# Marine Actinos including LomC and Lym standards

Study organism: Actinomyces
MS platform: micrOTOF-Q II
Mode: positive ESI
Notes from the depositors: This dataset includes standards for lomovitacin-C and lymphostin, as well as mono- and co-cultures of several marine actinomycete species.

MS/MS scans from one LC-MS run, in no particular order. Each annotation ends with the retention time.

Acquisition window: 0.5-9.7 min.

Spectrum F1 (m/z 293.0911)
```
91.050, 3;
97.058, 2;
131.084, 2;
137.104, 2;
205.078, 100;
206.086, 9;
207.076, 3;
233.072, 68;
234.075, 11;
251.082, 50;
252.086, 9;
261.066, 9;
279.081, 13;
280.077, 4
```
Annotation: C17H13N2O3+; most likely C17H12N2O3 as [M+H]+. No structure assigned. Retention 4.46 min.
Ranked candidates for C17H12N2O3 [M+H]+: Phaitanthrin e, COC(=O)c1c2ccccc2n2c(=O)c3ccccc3[nH]c12, p=8%; COC(=O)c1cc(O)c2nccc3c2c1Nc1ccccc1-3 (in silico), p=7%; COC(=O)c1cccc2c1[nH]c1c(=O)c3ccccc3[nH]c12, p=6%; methyl 1-(furan-3-yl)-9H-pyrido[3,4-b]indole-3-carboxylate, COC(=O)c1cc2c([nH]c3ccccc32)c(-c2ccoc2)n1, p=4%; something else, p=75%
Peaks: 205.078 = C14H9N2+ (C3H4O3 lost); 233.072 = C15H9N2O+ (C2H4O2 lost); 251.082 = C15H11N2O2+ (C2H2O lost); 261.066 = C16H9N2O2+ (CH4O lost)

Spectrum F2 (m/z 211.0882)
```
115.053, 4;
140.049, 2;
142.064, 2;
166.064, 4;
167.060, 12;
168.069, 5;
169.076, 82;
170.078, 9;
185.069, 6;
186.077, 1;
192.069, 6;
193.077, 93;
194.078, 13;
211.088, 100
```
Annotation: [M+H]+, C13H10N2O, c1cccc2[nH]c3c(C(C)=O)nccc3c12, 1-acetyl beta carboline [level 2] No standard was run, so an isomer is possible. Belongs to Harmala alkaloids. Retention 3.76 min.
Peaks: 166.064 = C12H8N+ (CH3NO lost); 167.060 = C11H7N2+ (C2H4O lost); 169.076 = C11H9N2+ (C2H2O lost); 185.069 = C11H9N2O+ (C2H2 lost); 193.077 = C13H9N2+ (H2O lost); 211.088 = C13H11N2O+ (precursor)

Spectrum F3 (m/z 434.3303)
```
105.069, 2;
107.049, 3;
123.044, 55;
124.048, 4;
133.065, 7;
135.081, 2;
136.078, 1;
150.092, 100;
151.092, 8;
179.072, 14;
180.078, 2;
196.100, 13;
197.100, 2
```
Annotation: C26H44NO4+; most likely C26H43NO4 as [M+H]+. No structure assigned. Likely class: Carboxylic acids and derivatives. Retention 6.62 min.
Ranked candidates for C26H43NO4 [M+H]+: CCCCCCCCCCCCCCCC(=O)NC(C)(Cc1ccc(O)cc1)C(=O)O (in silico), p=15%; 2-(hexadecanoylamino)-3-(4-methoxyphenyl)propanoic acid, CCCCCCCCCCCCCCCC(=O)NC(Cc1ccc(OC)cc1)C(=O)O (in silico), p=3%; something else, p=82%
Peaks: 123.044 = C7H7O2+; 133.065 = C9H9O+; 150.092 = C9H12NO+

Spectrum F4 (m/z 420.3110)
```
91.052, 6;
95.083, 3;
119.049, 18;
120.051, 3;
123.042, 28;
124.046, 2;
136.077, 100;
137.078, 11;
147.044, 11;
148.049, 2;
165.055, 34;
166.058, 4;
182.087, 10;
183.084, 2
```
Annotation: Putatively Tyr-C16:0 (C25H41NO4, [M+H]+): CCCCCCCCCCCCCCCC(=O)NC(Cc1ccc(O)cc1)C(=O)O Branching and double-bond position are not determined by this spectrum. Compound class: Organic acids and derivatives > Carboxylic acids and derivatives. Retention 6.40 min.
Peaks: 119.049 = C8H7O+; 123.042 = C7H7O2+; 136.077 = C8H10NO+; 147.044 = C9H7O2+; 165.055 = C9H9O3+

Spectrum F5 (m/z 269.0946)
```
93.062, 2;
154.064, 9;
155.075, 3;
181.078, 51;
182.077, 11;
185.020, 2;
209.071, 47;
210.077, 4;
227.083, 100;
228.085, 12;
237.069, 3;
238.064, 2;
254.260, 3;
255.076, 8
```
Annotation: C15H13N2O3+; most likely C15H12N2O3 as [M+H]+. No structure assigned. Likely class: Harmala alkaloids. Retention 4.21 min.
Ranked candidates for C15H12N2O3 [M+H]+: COC(=O)c1cc2c([nH]c3ccccc32)c(C(C)=O)n1, p=14%; COC(=O)c1cc2c([nH]c3ccccc32)c(C=CO)n1 (in silico), p=9%; COC(=O)c1nc(C=O)c2[nH]c3ccccc3c2c1C, p=6%; something else, p=71%
Peaks: 154.064 = C11H8N+; 181.078 = C12H9N2+ (C3H4O3 lost); 209.071 = C13H9N2O+ (C2H4O2 lost); 227.083 = C13H11N2O2+ (C2H2O lost); 255.076 = C14H11N2O3+ (CH2 lost)

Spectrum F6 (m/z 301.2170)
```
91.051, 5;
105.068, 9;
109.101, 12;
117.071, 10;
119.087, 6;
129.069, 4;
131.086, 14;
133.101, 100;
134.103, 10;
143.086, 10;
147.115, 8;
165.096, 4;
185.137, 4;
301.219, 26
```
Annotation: The ion is C20H29O2+. Likely class: Prenol lipids. Retention 6.07 min.
Peaks: 105.068 = C8H9+; 109.101 = C8H13+; 117.071 = C9H9+; 119.087 = C9H11+; 129.069 = C10H9+; 131.086 = C10H11+; 133.101 = C10H13+; 143.086 = C11H11+; 147.115 = C11H15+; 301.219 = C20H29O2+ (precursor)

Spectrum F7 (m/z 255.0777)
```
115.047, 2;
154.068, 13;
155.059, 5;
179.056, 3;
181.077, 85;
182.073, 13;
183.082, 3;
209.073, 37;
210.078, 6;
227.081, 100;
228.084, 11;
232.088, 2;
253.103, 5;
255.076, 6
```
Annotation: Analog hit: 11-Hydroxycanthin-6-one | O=c1cccc2c1c1cc[nH]c3ccc(=O)n2c31 | [M+H]+ | delta +18.0106 | +H2O. Ion formula C14H11N2O3+. Treat the relationship as a lead only. Retention 3.50 min.
Peaks: 181.077 = C12H9N2+ (C2H2O3 lost); 209.073 = C13H9N2O+ (CH2O2 lost); 227.081 = C13H11N2O2+ (CO lost); 255.076 = C14H11N2O3+ (precursor)

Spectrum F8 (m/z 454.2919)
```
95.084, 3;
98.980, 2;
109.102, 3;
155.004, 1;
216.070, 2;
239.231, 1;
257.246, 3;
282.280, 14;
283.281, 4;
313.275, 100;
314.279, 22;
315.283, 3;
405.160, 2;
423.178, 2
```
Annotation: [M+H]+ of C21H44NO7P. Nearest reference: LPE 16:0; the fit is partial. Branching and the place of the chain on the backbone are not determined. Class: lysophosphatidylethanolamine. Retention 5.16 min.
Peaks: 95.084 = C7H11+; 109.102 = C8H13+; 257.246 = C16H33O2+; 282.280 = C18H36NO+; 313.275 = C19H37O3+
